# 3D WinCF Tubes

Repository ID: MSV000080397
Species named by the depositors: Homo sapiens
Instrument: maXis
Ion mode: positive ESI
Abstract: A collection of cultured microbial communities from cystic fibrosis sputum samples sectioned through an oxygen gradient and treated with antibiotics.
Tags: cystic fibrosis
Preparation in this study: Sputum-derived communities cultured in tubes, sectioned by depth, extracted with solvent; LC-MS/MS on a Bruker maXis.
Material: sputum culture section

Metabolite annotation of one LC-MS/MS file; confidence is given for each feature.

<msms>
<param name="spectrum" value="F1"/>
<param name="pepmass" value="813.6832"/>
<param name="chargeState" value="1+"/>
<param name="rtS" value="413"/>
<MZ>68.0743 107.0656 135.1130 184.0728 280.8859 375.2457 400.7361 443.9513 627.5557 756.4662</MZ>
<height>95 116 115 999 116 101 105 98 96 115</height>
<ann>"" "" "C5H15N2O2+" "" "" "" "" "" "" ""</ann>
</msms>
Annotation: Fragments are those of a sphingomyelin. Mass fits SM 42:2;O2, C47H93N2O6P, as [M+H]+.

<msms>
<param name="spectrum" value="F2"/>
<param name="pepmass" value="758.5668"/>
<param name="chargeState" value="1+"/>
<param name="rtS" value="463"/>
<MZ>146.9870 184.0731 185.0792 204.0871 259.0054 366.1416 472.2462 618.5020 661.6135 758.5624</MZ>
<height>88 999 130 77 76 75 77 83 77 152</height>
<ann>"" "" "" "C8H14NO5+" "" "" "" "C38H68NO5+" "" "precursor"</ann>
</msms>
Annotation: Lipid: PC 34:2 (C42H80NO8P, [M+H]+).

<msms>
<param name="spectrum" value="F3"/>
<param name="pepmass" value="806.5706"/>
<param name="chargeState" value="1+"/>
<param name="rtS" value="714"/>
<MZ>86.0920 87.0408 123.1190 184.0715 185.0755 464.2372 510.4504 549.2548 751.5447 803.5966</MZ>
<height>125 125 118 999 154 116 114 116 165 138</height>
<ann>"" "" "" "" "" "C21H39NO8P+" "C31H60NO4+" "" "" ""</ann>
</msms>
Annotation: Fragments are those of a phosphatidylcholine. Mass fits PC 38:6, C46H80NO8P, as [M+H]+. Sum composition; the individual chains are not resolved.
